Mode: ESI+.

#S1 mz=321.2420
pk 321.242 62 C20H33O3+ precursor; pk 303.231 100 C20H31O2+ loss of H2O; pk 303.194 47; pk 285.220 38 C20H29O+ loss of 2 H2O; pk 285.184 26; pk 275.200 36 C18H27O2+ loss of C2H6O; pk 177.127 26 C12H17O+; pk 173.132 28 C13H17+; pk 161.132 28 C12H17+; pk 159.116 38; pk 151.111 32 C10H15O+; pk 147.116 34 C11H15+; pk 145.101 38; pk 137.096 29 C9H13O+; pk 135.116 35 C10H15+; pk 135.080 36; pk 133.101 49; pk 127.112 26 C8H15O+; pk 123.117 26 C9H15+; pk 121.101 48; pk 119.085 51 C9H11+; pk 109.101 56 C8H13+; pk 107.085 55 C8H11+; pk 105.070 31 C8H9+; pk 97.065 55 C6H9O+; pk 95.085 58 C7H11+; pk 93.070 39 C7H9+; pk 81.070 43 C6H9+
What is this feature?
Likely formula C20H32O3 ([M+H]+, ion C20H33O3+). Estimated probability 0.84. RT = 9.8 min

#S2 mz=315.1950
pk 315.195 100 C20H27O3+ precursor; pk 297.184 54 C20H25O2+ loss of H2O; pk 297.148 28; pk 280.234 21; pk 279.174 12 C20H23O+ loss of 2 H2O; pk 269.189 40 C19H25O+ loss of CH2O2; pk 251.179 13 C19H23+ loss of CH2O2 + H2O; pk 250.224 13; pk 187.111 12 C13H15O+; pk 171.117 13 C13H15+; pk 163.112 18 C11H15O+; pk 159.117 13; pk 157.101 13 C12H13+; pk 147.080 11 C10H11O+; pk 145.101 16; pk 143.085 11 C11H11+; pk 135.117 14 C10H15+; pk 133.101 16; pk 131.085 12 C10H11+; pk 121.101 17; pk 119.085 20 C9H11+; pk 109.101 21 C8H13+; pk 107.085 19 C8H11+; pk 105.070 13 C8H9+; pk 95.085 23 C7H11+; pk 95.049 11 C6H7O+; pk 93.070 15 C7H9+; pk 81.070 18 C6H9+
What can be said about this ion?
Composition C20H27O3+; not identified further. Estimated probability 1.00. RT = 9.8 min

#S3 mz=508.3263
pk 508.329 84 C28H46NO7+ precursor; pk 473.297 12; pk 175.112 9 C12H15O+; pk 171.116 8 C13H15+; pk 161.096 9 C11H13O+; pk 159.117 13; pk 157.101 8 C12H13+; pk 149.096 9 C10H13O+; pk 147.117 13 C11H15+; pk 145.101 15; pk 135.116 12 C10H15+; pk 135.080 11; pk 133.101 15; pk 132.102 24 C6H14NO2+; pk 131.085 9 C10H11+; pk 125.096 8 C8H13O+; pk 123.117 11 C9H15+; pk 121.101 17; pk 119.085 15 C9H11+; pk 109.101 17 C8H13+; pk 109.065 10 C7H9O+; pk 107.085 21 C8H11+; pk 105.070 10 C8H9+; pk 104.107 100 C5H14NO+; pk 99.044 10 C5H7O2+; pk 95.085 19 C7H11+; pk 93.070 12 C7H9+; pk 81.070 13 C6H9+
Identity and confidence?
Composition C28H46NO7+; not identified further. Estimated probability 0.91. RT = 9.5 min

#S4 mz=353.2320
pk 335.220 41; pk 317.247 57; pk 299.235 43; pk 295.189 100 C17H27O4+ loss of C3H6O; pk 287.236 66; pk 277.179 93 C17H25O3+ loss of C3H8O2; pk 259.169 51 C17H23O2+ loss of C3H10O3; pk 235.169 28 C15H23O2+; pk 231.174 40 C16H23O+; pk 217.158 30 C15H21O+; pk 201.163 24 C15H21+; pk 199.148 33; pk 187.148 43 C14H19+; pk 185.132 26 C14H17+; pk 175.148 63 C13H19+; pk 173.132 43 C13H17+; pk 159.117 46; pk 157.101 24 C12H13+; pk 145.101 44; pk 135.116 26 C10H15+; pk 133.101 40; pk 121.101 36; pk 119.085 59 C9H11+; pk 109.101 45 C8H13+; pk 107.085 48 C8H11+; pk 105.070 28 C8H9+; pk 95.085 42 C7H11+; pk 81.070 27 C6H9+
What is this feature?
Composition C20H33O5+; not identified further. Estimated probability 1.00. RT = 9.9 min

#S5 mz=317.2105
pk 317.210 82 C20H29O3+ precursor; pk 299.200 55 C20H27O2+ loss of H2O; pk 299.163 40; pk 271.205 46 C19H27O+ loss of CH2O2; pk 271.169 19; pk 253.194 18; pk 217.158 19 C15H21O+; pk 199.147 23 C15H19+; pk 197.132 15; pk 173.132 17 C13H17+; pk 171.116 16 C13H15+; pk 159.117 20; pk 157.101 18 C12H13+; pk 149.096 15 C10H13O+; pk 147.116 16 C11H15+; pk 145.101 19; pk 135.080 15; pk 133.101 19; pk 123.080 42; pk 121.101 23; pk 119.085 28 C9H11+; pk 109.101 24 C8H13+; pk 107.085 23 C8H11+; pk 105.070 19 C8H9+; pk 95.085 100 C7H11+; pk 93.070 16 C7H9+; pk 83.049 16 C5H7O+; pk 81.070 19 C6H9+
What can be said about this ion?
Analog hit: 7-hydroxy-10-(hydroxymethyl)-4,8,11,15-tetramethylbicyclo[11.2.0]pentadeca-4,8,14-trien-6-one | CC1=CC(=O)C(O)C(C)=CC(CO)C(C)CC2C=C(C)C2CC1 | [M+H-H2O]+ | delta +15.9949 | +O. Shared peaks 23, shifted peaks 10. That gives C20H29O3+. The link is tentative. RT = 9.6 min

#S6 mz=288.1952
pk 288.195 30 C18H26NO2+ precursor; pk 270.186 1; pk 270.154 2; pk 232.169 21 C15H22NO+ loss of C3H4O; pk 218.154 69 C14H20NO+ loss of C4H6O; pk 200.143 100 C14H18N+ loss of C4H8O2; pk 172.112 12 C12H14N+; pk 171.104 3; pk 167.142 2; pk 164.107 27 C10H14NO+; pk 162.127 22 C11H16N+; pk 156.080 1; pk 146.096 44 C10H12N+; pk 144.080 2; pk 132.081 2; pk 125.096 78 C8H13O+; pk 107.085 2; pk 106.086 1; pk 106.065 5 C7H8N+; pk 94.065 7 C6H8N+; pk 81.070 1
Which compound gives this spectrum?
Composition C18H26NO2+; not identified further. Estimated probability 0.99. RT = 9.7 min

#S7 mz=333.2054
pk 333.204 100 C20H29O4+ precursor; pk 315.195 70 C20H27O3+ loss of H2O; pk 297.184 54 C20H25O2+ loss of 2 H2O; pk 287.199 37 C19H27O2+ loss of CH2O2; pk 269.189 48 C19H25O+ loss of CH2O2 + H2O; pk 251.179 19 C19H23+ loss of CH6O4; pk 177.127 19 C12H17O+; pk 175.148 18 C13H19+; pk 171.116 18 C13H15+; pk 165.054 22 C9H9O3+; pk 159.117 28; pk 149.096 29 C10H13O+; pk 147.117 25 C11H15+; pk 145.101 32; pk 135.080 35; pk 133.101 31; pk 131.085 21 C10H11+; pk 125.060 21 C7H9O2+; pk 121.101 26; pk 119.085 33 C9H11+; pk 109.101 27 C8H13+; pk 107.085 38 C8H11+; pk 105.070 29 C8H9+; pk 95.085 37 C7H11+; pk 95.049 43 C6H7O+; pk 93.070 33 C7H9+; pk 81.070 31 C6H9+; pk 81.034 52 C5H5O+
What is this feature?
Composition C20H29O4+; not identified further. Class: Prenol lipids. Estimated probability 1.00. RT = 9.8 min

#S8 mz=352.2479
pk 335.221 15 C20H31O4+ loss of NH3; pk 335.184 9; pk 317.210 38 C20H29O3+ loss of H2O + NH3; pk 317.174 11; pk 299.199 39 C20H27O2+ loss of 2 H2O + NH3; pk 289.215 27 C19H29O2+ loss of CH5NO2; pk 271.205 100 C19H27O+ loss of CH7NO3; pk 253.194 21 C19H25+ loss of CH9NO4; pk 243.210 21 C18H27+; pk 217.158 13 C15H21O+; pk 199.148 15; pk 197.132 8; pk 187.148 24 C14H19+; pk 173.132 9 C13H17+; pk 167.106 17 C10H15O2+; pk 159.117 9; pk 151.111 17 C10H15O+; pk 149.096 20 C10H13O+; pk 147.117 12 C11H15+; pk 145.101 11; pk 135.116 11 C10H15+; pk 133.101 21; pk 123.117 10 C9H15+; pk 121.101 23; pk 109.101 15 C8H13+; pk 107.085 15 C8H11+; pk 95.085 12 C7H11+; pk 81.070 8 C6H9+
Which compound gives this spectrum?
Likely formula C20H30O4 ([M+NH4]+, ion C20H34NO4+). Estimated probability 1.00. RT = 9.3 min

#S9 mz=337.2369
pk 337.232 39; pk 319.225 96; pk 301.215 100 C20H29O2+ loss of 2 H2O; pk 283.205 31 C20H27O+ loss of 3 H2O; pk 273.220 31 C19H29O+ loss of CH2O2 + H2O; pk 263.163 32 C16H23O3+ loss of C4H10O; pk 245.154 32; pk 233.153 43 C15H21O2+; pk 175.148 30 C13H19+; pk 173.132 30 C13H17+; pk 159.117 51; pk 149.132 35 C11H17+; pk 149.096 36 C10H13O+; pk 147.116 45 C11H15+; pk 145.101 39; pk 135.117 41 C10H15+; pk 133.101 47; pk 131.085 31 C10H11+; pk 123.117 43 C9H15+; pk 123.080 35; pk 121.101 92; pk 119.085 49 C9H11+; pk 109.101 58 C8H13+; pk 107.085 74 C8H11+; pk 105.070 46 C8H9+; pk 95.085 78 C7H11+; pk 93.070 54 C7H9+; pk 81.070 59 C6H9+
What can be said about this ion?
Composition C20H33O4+; not identified further. Estimated probability 1.00. RT = 9.8 min

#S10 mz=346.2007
pk 346.204 6 C20H28NO4+ precursor; pk 329.174 100 C20H25O4+ loss of NH3; pk 311.163 44 C20H23O3+ loss of H2O + NH3; pk 293.152 9 C20H21O2+ loss of 2 H2O + NH3; pk 283.168 33 C19H23O2+ loss of CH5NO2; pk 195.117 6 C15H15+; pk 185.132 6 C14H17+; pk 179.106 8 C11H15O2+; pk 177.091 9 C11H13O2+; pk 165.091 10 C10H13O2+; pk 163.075 12 C10H11O2+; pk 153.091 11 C9H13O2+; pk 145.101 12; pk 139.075 19 C8H11O2+; pk 135.080 7; pk 133.101 6; pk 131.085 12 C10H11+; pk 125.059 7 C7H9O2+; pk 119.085 12 C9H11+; pk 117.070 6 C9H9+; pk 111.044 7 C6H7O2+; pk 107.085 11 C8H11+; pk 105.070 12 C8H9+; pk 95.085 8 C7H11+; pk 93.070 16 C7H9+; pk 91.054 9 C7H7+; pk 81.070 6 C6H9+; pk 79.054 6 C6H7+
Annotation?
Likely formula C20H24O4 ([M+NH4]+, ion C20H28NO4+). Estimated probability 0.99. RT = 9.3 min.
Ranked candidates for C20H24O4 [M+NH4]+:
  CC1CCC2=C(C(=O)OC2)C2C=CC2C1(C)CCC1=CCOC1=O, p=10%
  Crocetin, CC(C=CC=C(C)C(=O)O)=CC=CC=C(C)C=CC=C(C)C(=O)O, p=8%
  not listed, p=82%

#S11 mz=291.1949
pk 291.194 100 C18H27O3+ precursor; pk 273.184 63 C18H25O2+ loss of H2O; pk 273.148 15; pk 255.173 15 C18H23O+ loss of 2 H2O; pk 245.190 25 C17H25O+ loss of CH2O2; pk 231.174 13 C16H23O+ loss of C2H4O2; pk 227.179 16 C17H23+ loss of CH2O2 + H2O; pk 221.153 17; pk 217.122 11 C14H17O2+ loss of C4H10O; pk 215.143 11 C15H19O+ loss of C3H8O2; pk 187.148 18 C14H19+; pk 173.132 14 C13H17+; pk 171.117 13 C13H15+; pk 163.148 10 C12H19+; pk 159.117 15; pk 147.117 14 C11H15+; pk 145.101 14; pk 135.117 12 C10H15+; pk 133.101 18; pk 123.117 12 C9H15+; pk 123.080 11; pk 121.101 16; pk 119.085 17 C9H11+; pk 109.101 15 C8H13+; pk 107.085 19 C8H11+; pk 95.085 20 C7H11+; pk 93.070 11 C7H9+; pk 81.070 15 C6H9+
Identity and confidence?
Level 3: related to the [M+H]+ ion of parthenolide, C=C1C(=O)OC2C1CCC(C)=CCCC1(C)OC21, with +C3H6 (+42.0470 Da). (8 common, 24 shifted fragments) Formula C18H26O3, [M+H]+. Treat the relationship as a lead only. RT = 9.5 min

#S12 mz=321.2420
pk 321.242 23 C20H33O3+ precursor; pk 303.231 32 C20H31O2+ loss of H2O; pk 303.194 15; pk 285.220 11 C20H29O+ loss of 2 H2O; pk 285.184 10; pk 275.200 9 C18H27O2+ loss of C2H6O; pk 217.158 18 C15H21O+; pk 203.143 10 C14H19O+; pk 199.148 9; pk 183.138 26 C11H19O2+; pk 165.127 9 C11H17O+; pk 159.116 14; pk 151.111 100 C10H15O+; pk 147.116 11 C11H15+; pk 145.101 10; pk 135.116 11 C10H15+; pk 135.080 9; pk 133.101 15; pk 127.111 16 C8H15O+; pk 125.096 9 C8H13O+; pk 121.101 11; pk 119.085 12 C9H11+; pk 109.101 15 C8H13+; pk 107.085 21 C8H11+; pk 105.070 13 C8H9+; pk 95.085 14 C7H11+; pk 93.070 16 C7H9+; pk 81.070 14 C6H9+
What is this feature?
Composition C20H33O3+; not identified further. Estimated probability 1.00. RT = 9.3 min

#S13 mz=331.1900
pk 331.188 100 C20H27O4+ precursor; pk 313.217 33; pk 313.179 45 C20H25O3+ loss of H2O; pk 295.169 18 C20H23O2+ loss of 2 H2O; pk 285.184 25 C19H25O2+ loss of CH2O2; pk 271.169 13 C18H23O2+ loss of C2H4O2; pk 267.174 16 C19H23O+ loss of CH2O2 + H2O; pk 197.132 11 C15H17+; pk 175.015 12; pk 171.117 12 C13H15+; pk 159.117 17; pk 157.101 13 C12H13+; pk 151.075 14 C9H11O2+; pk 147.117 12 C11H15+; pk 145.101 16; pk 133.101 18; pk 131.085 12 C10H11+; pk 123.117 11 C9H15+; pk 123.080 12; pk 121.101 15; pk 119.085 18 C9H11+; pk 109.101 24 C8H13+; pk 109.065 10 C7H9O+; pk 107.085 21 C8H11+; pk 105.070 16 C8H9+; pk 95.085 22 C7H11+; pk 93.070 15 C7H9+; pk 81.070 20 C6H9+
What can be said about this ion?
Composition C20H27O4+; not identified further. Estimated probability 1.00. RT = 9.5 min

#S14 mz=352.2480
pk 352.247 13 C20H34NO4+ precursor; pk 335.221 20 C20H31O4+ loss of NH3; pk 334.242 9; pk 334.181 7; pk 317.210 100 C20H29O3+ loss of H2O + NH3; pk 299.199 34 C20H27O2+ loss of 2 H2O + NH3; pk 289.215 13 C19H29O2+ loss of CH5NO2; pk 275.199 7; pk 271.205 16 C19H27O+ loss of CH7NO3; pk 253.194 7 C19H25+ loss of CH9NO4; pk 239.179 7 C18H23+; pk 217.158 15; pk 199.148 11; pk 187.148 8 C14H19+; pk 185.132 6 C14H17+; pk 175.148 7 C13H19+; pk 173.132 8 C13H17+; pk 159.117 7; pk 147.116 8 C11H15+; pk 145.101 9; pk 133.101 11; pk 121.101 8; pk 119.085 10 C9H11+; pk 109.101 13; pk 107.085 11 C8H11+; pk 95.085 12 C7H11+; pk 93.070 7 C7H9+; pk 81.070 8 C6H9+
What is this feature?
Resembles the [M+NH4]+ spectrum of Isolactarorufin (CC1(C)CC2C(C1)C(C)(O)C13CC1(COC3=O)C2O, m/z 284.1856); the precursor differs by +C5H8. (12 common, 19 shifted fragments) That gives C20H30O4 ([M+NH4]+). The link is tentative. RT = 9.8 min

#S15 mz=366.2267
pk 349.200 51 C20H29O5+ loss of NH3; pk 331.226 29; pk 331.189 72 C20H27O4+ loss of H2O + NH3; pk 313.216 16; pk 313.179 30 C20H25O3+ loss of 2 H2O + NH3; pk 303.195 48 C19H27O3+ loss of CH5NO2; pk 289.179 14 C18H25O3+ loss of C2H7NO2; pk 285.184 96 C19H25O2+ loss of CH7NO3; pk 271.169 14 C18H23O2+ loss of C2H9NO3; pk 267.174 16 C19H23O+ loss of CH9NO4; pk 231.138 100 C15H19O2+; pk 225.164 17 C17H21+; pk 185.132 82 C14H17+; pk 173.132 63 C13H17+; pk 159.117 20; pk 149.096 14 C10H13O+; pk 145.101 17; pk 143.070 21 C7H11O3+; pk 135.080 17; pk 131.070 26 C6H11O3+; pk 127.075 20 C7H11O2+; pk 121.101 16; pk 119.085 22 C9H11+; pk 109.101 17 C8H13+; pk 107.085 20 C8H11+; pk 95.085 17 C7H11+; pk 93.070 14 C7H9+; pk 81.070 15 C6H9+
Best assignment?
Likely formula C20H28O5 ([M+NH4]+, ion C20H32NO5+). Estimated probability 0.99. RT = 9.4 min.
Ranked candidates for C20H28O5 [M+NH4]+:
  CC1CC2OC(=O)C3(C)CCCC(C)(C23)C12CCC1(COC(=O)C1)O2, p=10%
  CC1=CC2OC(=O)C3(C)CCCC(C)(C23)C12CCC(C)(CC(=O)O)O2 (in silico), p=8%
  not listed, p=82%

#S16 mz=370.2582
pk 353.231 19 C20H33O5+ loss of NH3; pk 335.258 16; pk 335.221 73 C20H31O4+ loss of H2O + NH3; pk 317.247 28; pk 317.210 61 C20H29O3+ loss of 2 H2O + NH3; pk 299.200 19 C20H27O2+ loss of H9NO3; pk 295.189 33 C17H27O4+ loss of C3H9NO; pk 289.215 100 C19H29O2+ loss of CH7NO3; pk 277.179 30 C17H25O3+ loss of C3H11NO2; pk 271.205 87 C19H27O+ loss of CH9NO4; pk 259.168 19 C17H23O2+; pk 253.195 21 C19H25+; pk 243.210 44 C18H27+; pk 193.122 18 C12H17O2+; pk 173.132 19 C13H17+; pk 161.132 21 C12H17+; pk 159.116 15; pk 155.106 21 C9H15O2+; pk 147.116 17 C11H15+; pk 135.116 26 C10H15+; pk 133.101 19; pk 123.117 19 C9H15+; pk 121.101 33; pk 119.085 23 C9H11+; pk 109.101 25 C8H13+; pk 107.085 22 C8H11+; pk 95.085 23 C7H11+; pk 85.101 21 C6H13+
Best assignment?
Composition C20H36NO5+; not identified further. Estimated probability 1.00. RT = 9.8 min

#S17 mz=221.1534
pk 221.153 100 C14H21O2+ precursor; pk 203.179 7; pk 203.143 7 C14H19O+ loss of H2O; pk 189.127 4 C13H17O+ loss of CH4O; pk 185.133 4 C14H17+ loss of 2 H2O; pk 179.143 4 C12H19O+ loss of C2H2O; pk 175.148 9 C13H19+ loss of CH2O2; pk 175.111 3 C12H15O+ loss of C2H6O; pk 165.091 3 C10H13O2+ loss of C4H8; pk 161.132 23 C12H17+ loss of C2H4O2; pk 161.096 5 C11H13O+ loss of C3H8O; pk 159.117 3; pk 151.075 5 C9H11O2+ loss of C5H10; pk 147.117 14 C11H15+ loss of C3H6O2; pk 147.080 3 C10H11O+ loss of C4H10O; pk 145.101 5; pk 135.117 5 C10H15+ loss of C4H6O2; pk 133.101 11; pk 123.117 4 C9H15+ loss of C5H6O2; pk 121.101 7; pk 119.085 12 C9H11+; pk 109.101 5 C8H13+; pk 109.064 4 C7H9O+; pk 107.085 7 C8H11+; pk 105.070 8 C8H9+; pk 95.085 6 C7H11+; pk 93.070 4 C7H9+; pk 81.070 7 C6H9+
Annotation?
Composition C14H21O2+; not identified further. Estimated probability 1.00. RT = 9.6 min

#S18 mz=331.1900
pk 331.188 100 C20H27O4+ precursor; pk 313.217 31; pk 313.179 53 C20H25O3+ loss of H2O; pk 296.171 29; pk 295.168 16 C20H23O2+ loss of 2 H2O; pk 285.222 12; pk 285.184 28 C19H25O2+ loss of CH2O2; pk 271.169 11 C18H23O2+ loss of C2H4O2; pk 267.173 15 C19H23O+ loss of CH2O2 + H2O; pk 201.127 11 C14H17O+; pk 173.132 13 C13H17+; pk 161.096 11 C11H13O+; pk 159.116 12; pk 157.101 11 C12H13+; pk 149.096 10 C10H13O+; pk 147.116 10 C11H15+; pk 147.080 11 C10H11O+; pk 145.101 15; pk 133.101 16; pk 131.085 10 C10H11+; pk 121.101 17; pk 119.085 16 C9H11+; pk 109.101 17 C8H13+; pk 107.085 16 C8H11+; pk 105.070 14 C8H9+; pk 95.085 22 C7H11+; pk 93.070 12 C7H9+; pk 81.070 16 C6H9+
Identity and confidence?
Composition C20H27O4+; not identified further. Estimated probability 0.99. RT = 9.6 min

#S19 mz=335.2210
pk 335.220 100 C20H31O4+ precursor; pk 317.211 62 C20H29O3+ loss of H2O; pk 299.200 46 C20H27O2+ loss of 2 H2O; pk 289.214 27; pk 271.205 33 C19H27O+ loss of CH2O2 + H2O; pk 257.189 31; pk 215.179 19; pk 199.147 16 C15H19+; pk 173.132 27 C13H17+; pk 161.132 17 C12H17+; pk 159.116 30; pk 147.117 27 C11H15+; pk 145.101 26; pk 137.096 16 C9H13O+; pk 135.117 18 C10H15+; pk 133.101 26; pk 131.085 16 C10H11+; pk 123.117 19 C9H15+; pk 123.080 18; pk 121.101 30; pk 119.085 28 C9H11+; pk 109.101 38 C8H13+; pk 107.085 31 C8H11+; pk 105.070 22 C8H9+; pk 95.085 35 C7H11+; pk 93.070 23 C7H9+; pk 83.049 16 C5H7O+; pk 81.070 25 C6H9+
Best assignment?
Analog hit: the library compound | CC1CCC2(CO)C(C(=O)O)=CCCC2C1(C)CCC(CO)CCO | [M+H-2H2O]+ | delta +15.9949 | +O. (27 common, 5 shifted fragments) Ion formula C20H31O4+. The formula is firmer than the structure. RT = 9.9 min

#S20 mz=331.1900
pk 331.188 100 C20H27O4+ precursor; pk 313.217 36; pk 313.179 57 C20H25O3+ loss of H2O; pk 313.085 30; pk 295.169 18 C20H23O2+ loss of 2 H2O; pk 285.184 25 C19H25O2+ loss of CH2O2; pk 271.169 15 C18H23O2+ loss of C2H4O2; pk 267.174 19 C19H23O+ loss of CH2O2 + H2O; pk 183.117 11 C14H15+; pk 173.132 11 C13H17+; pk 159.116 10; pk 157.101 11 C12H13+; pk 151.075 10 C9H11O2+; pk 147.117 11 C11H15+; pk 145.101 17; pk 135.080 10; pk 133.101 17; pk 131.085 13 C10H11+; pk 123.117 10 C9H15+; pk 121.101 15; pk 119.085 19 C9H11+; pk 109.101 17 C8H13+; pk 107.085 17 C8H11+; pk 105.070 13 C8H9+; pk 95.085 24 C7H11+; pk 95.049 11 C6H7O+; pk 93.070 15 C7H9+; pk 81.070 15 C6H9+
What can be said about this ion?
Composition C20H27O4+; not identified further. Estimated probability 1.00. RT = 9.7 min
